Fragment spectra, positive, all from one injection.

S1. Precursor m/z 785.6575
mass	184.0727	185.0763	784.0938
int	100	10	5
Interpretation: [M+H]+ of SM 40:2;O2, C45H89N2O6P. Confidence 0.92. Retention time: 405 s.
Fragment ions: 184.0727 C5H15NO4P+

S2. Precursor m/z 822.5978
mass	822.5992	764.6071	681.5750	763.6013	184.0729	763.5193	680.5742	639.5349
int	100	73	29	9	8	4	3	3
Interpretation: The ion is best explained as C47H85NO8P+. Retention time: 426 s.
Fragment ions: 184.0729 C5H15NO4P+; 680.5742 C41H79NO4P+; 763.6013 C46H84O6P+ (CHNO2 lost); 822.5992 C47H85NO8P+ (precursor)

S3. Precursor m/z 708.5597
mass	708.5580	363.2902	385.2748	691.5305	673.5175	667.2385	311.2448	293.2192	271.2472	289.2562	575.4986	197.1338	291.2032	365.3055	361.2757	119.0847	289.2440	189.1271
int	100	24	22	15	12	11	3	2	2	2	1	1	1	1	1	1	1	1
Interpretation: Level 3: DG 20:3_22:6 | C45H70O5 | [M+NH4]+. Double-bond positions are not determined. Retention time: 449 s.
Fragment ions: 119.0847 C9H11+; 189.1271 C13H17O+; 197.1338 C15H17+; 361.2757 C23H37O3+; 363.2902 C23H39O3+; 365.3055 C23H41O3+; 385.2748 C25H37O3+; 673.5175 C45H69O4+ (H2O + NH3 lost); 691.5305 C45H71O5+ (NH3 lost); 708.5580 C45H74NO5+ (precursor)

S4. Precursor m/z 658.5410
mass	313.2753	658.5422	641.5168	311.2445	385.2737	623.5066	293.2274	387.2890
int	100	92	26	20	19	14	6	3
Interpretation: The ion is C41H72NO5+. Class: Glycerolipids. Confidence 1.00. Retention time: 443 s.
Fragment ions: 293.2274 C22H29+; 313.2753 C19H37O3+; 385.2737 C25H37O3+; 623.5066 C41H67O4+ (H2O + NH3 lost); 641.5168 C41H69O5+ (NH3 lost); 658.5422 C41H72NO5+ (precursor)

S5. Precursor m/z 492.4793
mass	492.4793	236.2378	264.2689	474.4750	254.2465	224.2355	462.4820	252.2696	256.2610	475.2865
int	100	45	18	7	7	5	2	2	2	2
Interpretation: The ion is C32H62NO2+. Class: Sphingolipids. Confidence 1.00. Retention time: 374 s.
Fragment ions: 236.2378 C16H30N+; 252.2696 C17H34N+; 254.2465 C16H32NO+; 264.2689 C18H34N+; 492.4793 C32H62NO2+ (precursor)

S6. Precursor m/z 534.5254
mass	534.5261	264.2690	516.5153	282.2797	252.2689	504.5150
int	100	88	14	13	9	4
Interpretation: The ion is C35H68NO2+. Class: Sphingolipids. Confidence 1.00. Retention time: 427 s.
Fragment ions: 252.2689 C17H34N+; 264.2690 C18H34N+; 282.2797 C18H36NO+; 504.5150 C34H66NO+ (CH2O lost); 516.5153 C35H66NO+ (H2O lost); 534.5261 C35H68NO2+ (precursor)

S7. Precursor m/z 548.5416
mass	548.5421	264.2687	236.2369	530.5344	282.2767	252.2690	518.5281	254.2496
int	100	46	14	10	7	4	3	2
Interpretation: ceramide; Cer 36:1;O2; C36H71NO3; [M+H-H2O]+. Retention time: 447 s.
Fragment ions: 236.2369 C16H30N+; 252.2690 C17H34N+; 254.2496 C16H32NO+; 264.2687 C18H34N+; 518.5281 C35H68NO+ (CH2O lost); 548.5421 C36H70NO2+ (precursor)

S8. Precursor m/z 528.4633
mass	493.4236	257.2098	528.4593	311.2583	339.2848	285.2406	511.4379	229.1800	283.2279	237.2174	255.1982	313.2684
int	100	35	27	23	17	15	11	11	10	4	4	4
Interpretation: [M+NH4]+ of DG 28:1, C31H58O5 (rule-based lipid annotation). Retention time: 376 s.
Fragment ions: 229.1800 C13H25O3+; 257.2098 C15H29O3+; 283.2279 C17H31O3+; 285.2406 C17H33O3+; 311.2583 C19H35O3+; 493.4236 C31H57O4+ (H2O + NH3 lost); 511.4379 C31H59O5+ (NH3 lost); 528.4593 C31H62NO5+ (precursor)

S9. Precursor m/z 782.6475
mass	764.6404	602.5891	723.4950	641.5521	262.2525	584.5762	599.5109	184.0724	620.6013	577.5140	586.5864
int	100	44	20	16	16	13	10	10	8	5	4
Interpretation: Ion C46H88NO8+, likely [M+H]+ of C46H87NO8; structure open. Class: Sphingolipids. Confidence 0.96. Retention time: 449 s.
Fragment ions: 262.2525 C18H32N+; 584.5762 C40H74NO+; 602.5891 C40H76NO2+; 620.6013 C40H78NO3+; 764.6404 C46H86NO7+ (H2O lost)

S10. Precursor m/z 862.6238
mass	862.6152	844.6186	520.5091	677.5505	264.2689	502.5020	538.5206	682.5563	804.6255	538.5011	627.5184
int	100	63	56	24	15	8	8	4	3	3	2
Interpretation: Level 3: C46H87NO13 | [M+H]+ | Hex2Cer 18:1;O2/16:0 or isomer. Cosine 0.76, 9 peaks. Retention time: 355 s.
Fragment ions: 264.2689 C18H34N+; 520.5091 C34H66NO2+; 538.5206 C34H68NO3+; 844.6186 C46H86NO12+ (H2O lost); 862.6152 C46H88NO13+ (precursor)

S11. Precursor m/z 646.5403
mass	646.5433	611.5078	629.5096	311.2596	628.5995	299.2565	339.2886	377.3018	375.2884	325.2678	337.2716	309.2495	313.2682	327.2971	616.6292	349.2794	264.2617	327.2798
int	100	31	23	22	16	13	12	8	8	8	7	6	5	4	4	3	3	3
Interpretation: Level 3: DG 37:5 | C40H68O5 | [M+NH4]+. Only the total of carbons and double bonds is known. Retention time: 448 s.
Fragment ions: 299.2565 C18H35O3+; 311.2596 C19H35O3+; 337.2716 C21H37O3+; 339.2886 C21H39O3+; 375.2884 C24H39O3+; 611.5078 C40H67O4+ (H2O + NH3 lost); 629.5096 C40H69O5+ (NH3 lost); 646.5433 C40H72NO5+ (precursor)

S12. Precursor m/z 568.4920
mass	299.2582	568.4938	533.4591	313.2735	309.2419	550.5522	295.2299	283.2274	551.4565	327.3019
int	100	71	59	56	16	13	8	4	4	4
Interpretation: Level 3: DG 31:2 | C34H62O5 | [M+NH4]+. Sum composition; the individual chains are not resolved. Retention time: 419 s.
Fragment ions: 283.2274 C17H31O3+; 299.2582 C18H35O3+; 309.2419 C19H33O3+; 313.2735 C19H37O3+; 533.4591 C34H61O4+ (H2O + NH3 lost); 568.4938 C34H66NO5+ (precursor)

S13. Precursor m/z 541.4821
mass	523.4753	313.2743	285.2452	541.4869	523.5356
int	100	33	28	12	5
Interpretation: Ion C33H65O5+, likely [M+H]+ of C33H64O5; structure open. Class: Glycerolipids. Confidence 1.00. Retention time: 442 s.
Fragment ions: 313.2743 C19H37O3+; 523.4753 C33H63O4+ (H2O lost); 541.4869 C33H65O5+ (precursor)

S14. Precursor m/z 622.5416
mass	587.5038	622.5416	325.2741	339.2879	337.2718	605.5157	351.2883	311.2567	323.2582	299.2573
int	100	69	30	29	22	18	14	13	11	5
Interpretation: diacylglycerol; DG 35:3; C38H68O5; [M+NH4]+. Retention time: 448 s.
Fragment ions: 299.2573 C18H35O3+; 311.2567 C19H35O3+; 323.2582 C20H35O3+; 325.2741 C20H37O3+; 337.2718 C21H37O3+; 339.2879 C21H39O3+; 351.2883 C22H39O3+; 587.5038 C38H67O4+ (H2O + NH3 lost); 605.5157 C38H69O5+ (NH3 lost)

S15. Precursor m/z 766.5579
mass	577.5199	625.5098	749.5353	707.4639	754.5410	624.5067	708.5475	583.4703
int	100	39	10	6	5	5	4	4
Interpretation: phosphatidylglycerol (or its isomer BMP); PG 34:1; C40H77O10P; [M+NH4]+. Only the total of carbons and double bonds is known. Retention time: 359 s.
Fragment ions: 577.5199 C37H69O4+; 749.5353 C40H78O10P+ (NH3 lost)

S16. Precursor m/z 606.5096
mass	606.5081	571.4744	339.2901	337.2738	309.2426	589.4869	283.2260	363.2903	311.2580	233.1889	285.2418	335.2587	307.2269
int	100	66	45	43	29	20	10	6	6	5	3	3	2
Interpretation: DG 34:4, C37H64O5, [M+NH4]+; diacylglycerol by its class-specific fragments. Only the total of carbons and double bonds is known. Retention time: 425 s.
Fragment ions: 233.1889 C16H25O+; 283.2260 C17H31O3+; 285.2418 C17H33O3+; 309.2426 C19H33O3+; 311.2580 C19H35O3+; 335.2587 C21H35O3+; 337.2738 C21H37O3+; 339.2901 C21H39O3+; 363.2903 C23H39O3+; 571.4744 C37H63O4+ (H2O + NH3 lost); 589.4869 C37H65O5+ (NH3 lost); 606.5081 C37H68NO5+ (precursor)

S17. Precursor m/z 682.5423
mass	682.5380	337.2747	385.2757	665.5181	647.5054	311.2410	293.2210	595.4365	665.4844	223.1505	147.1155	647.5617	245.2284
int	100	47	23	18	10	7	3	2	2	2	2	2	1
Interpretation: Level 3: DG 18:2_22:6 | C43H68O5 | [M+NH4]+. Double-bond positions are not determined. Retention time: 430 s.
Fragment ions: 337.2747 C21H37O3+; 385.2757 C25H37O3+; 595.4365 C38H59O5+ (C5H13N lost); 647.5054 C43H67O4+ (H2O + NH3 lost); 665.5181 C43H69O5+ (NH3 lost); 682.5380 C43H72NO5+ (precursor)

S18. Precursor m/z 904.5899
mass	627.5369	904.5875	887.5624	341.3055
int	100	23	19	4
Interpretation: Ion C47H87NO13P+, likely [M+NH4]+ of C47H83O13P; structure open. Class: Glycerophospholipids. Confidence 1.00. Retention time: 355 s.
Fragment ions: 341.3055 C21H41O3+; 627.5369 C41H71O4+; 887.5624 C47H84O13P+ (NH3 lost); 904.5875 C47H87NO13P+ (precursor)

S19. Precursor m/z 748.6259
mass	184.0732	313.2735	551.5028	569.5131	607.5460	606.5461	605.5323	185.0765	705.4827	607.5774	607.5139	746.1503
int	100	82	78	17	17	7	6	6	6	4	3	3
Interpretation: Level 3: PC O-34:0 | C42H86NO7P | [M+H]+. Retention time: 425 s.
Fragment ions: 184.0732 C5H15NO4P+; 313.2735 C19H37O3+; 551.5028 C35H67O4+; 607.5460 C35H76O5P+

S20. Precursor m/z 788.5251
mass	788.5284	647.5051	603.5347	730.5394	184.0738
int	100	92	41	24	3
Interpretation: [M+H]+ of PE 40:8, C45H74NO8P (rule-based lipid annotation). Retention time: 357 s.
Fragment ions: 603.5347 C39H71O4+; 647.5051 C43H67O4+; 788.5284 C45H75NO8P+ (precursor)

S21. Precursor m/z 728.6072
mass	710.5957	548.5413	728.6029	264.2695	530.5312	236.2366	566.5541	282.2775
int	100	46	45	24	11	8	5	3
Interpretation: Ion C42H82NO8+, likely [M+H]+ of C42H81NO8; structure open. Confidence 0.99. Retention time: 410 s.
Fragment ions: 236.2366 C16H30N+; 264.2695 C18H34N+; 530.5312 C36H68NO+; 548.5413 C36H70NO2+; 566.5541 C36H72NO3+; 710.5957 C42H80NO7+ (H2O lost); 728.6029 C42H82NO8+ (precursor)

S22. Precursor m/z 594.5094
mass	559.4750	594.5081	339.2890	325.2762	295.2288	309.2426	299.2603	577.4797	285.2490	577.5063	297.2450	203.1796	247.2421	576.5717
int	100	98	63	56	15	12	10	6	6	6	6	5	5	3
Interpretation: The ion is C36H68NO5+. Class: Glycerolipids. Confidence 0.98. Retention time: 427 s.
Fragment ions: 203.1796 C15H23+; 247.2421 C18H31+; 299.2603 C21H33N+•; 309.2426 C19H33O3+; 325.2762 C23H35N+•; 339.2890 C21H39O3+; 559.4750 C36H63O4+ (H2O + NH3 lost); 577.4797 C36H65O5+ (NH3 lost); 594.5081 C36H68NO5+ (precursor)

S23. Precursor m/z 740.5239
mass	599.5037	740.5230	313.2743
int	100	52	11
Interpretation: The ion is C41H75NO8P+. Class: Glycerophospholipids. Confidence 1.00. Retention time: 384 s.
Fragment ions: 313.2743 C19H37O3+; 599.5037 C39H67O4+; 740.5230 C41H75NO8P+ (precursor)

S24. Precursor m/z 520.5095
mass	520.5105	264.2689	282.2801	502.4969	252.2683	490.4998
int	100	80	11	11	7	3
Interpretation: The ion is C34H66NO2+. Class: Sphingolipids. Confidence 1.00. Retention time: 409 s.
Fragment ions: 252.2683 C17H34N+; 264.2689 C18H34N+; 282.2801 C18H36NO+; 490.4998 C33H64NO+ (CH2O lost); 502.4969 C34H64NO+ (H2O lost); 520.5105 C34H66NO2+ (precursor)

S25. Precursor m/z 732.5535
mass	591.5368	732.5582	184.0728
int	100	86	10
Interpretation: The ion is C40H79NO8P+. Confidence 0.99. Retention time: 422 s.
Fragment ions: 184.0728 C5H15NO4P+; 591.5368 C38H71O4+; 732.5582 C40H79NO8P+ (precursor)

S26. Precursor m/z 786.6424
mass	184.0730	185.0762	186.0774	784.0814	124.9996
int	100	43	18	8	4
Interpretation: The ion is best explained as C45H89NO7P+. Retention time: 385 s.
Fragment ions: 184.0730 C5H15NO4P+

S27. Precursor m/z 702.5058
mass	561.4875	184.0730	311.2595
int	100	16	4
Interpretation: The ion is C38H73NO8P+. Class: Glycerophospholipids. Confidence 1.00. Retention time: 361 s.
Fragment ions: 184.0730 C5H15NO4P+; 561.4875 C36H65O4+

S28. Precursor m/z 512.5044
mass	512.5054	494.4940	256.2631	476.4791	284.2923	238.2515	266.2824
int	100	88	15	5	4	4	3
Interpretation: [M+H]+ of Cer 32:0;O2, C32H65NO3. Confidence 0.97. Retention time: 386 s.
Fragment ions: 238.2515 C16H32N+; 256.2631 C16H34NO+; 494.4940 C32H64NO2+ (H2O lost); 512.5054 C32H66NO3+ (precursor)

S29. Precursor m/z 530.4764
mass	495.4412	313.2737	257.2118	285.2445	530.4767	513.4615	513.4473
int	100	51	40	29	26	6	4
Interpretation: The ion is C31H64NO5+. Class: Glycerolipids. Confidence 1.00. Retention time: 406 s.
Fragment ions: 257.2118 C15H29O3+; 313.2737 C19H37O3+; 495.4412 C31H59O4+ (H2O + NH3 lost); 530.4767 C31H64NO5+ (precursor)

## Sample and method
Method: positive mode QTOF
Run type: pooled QC
Study: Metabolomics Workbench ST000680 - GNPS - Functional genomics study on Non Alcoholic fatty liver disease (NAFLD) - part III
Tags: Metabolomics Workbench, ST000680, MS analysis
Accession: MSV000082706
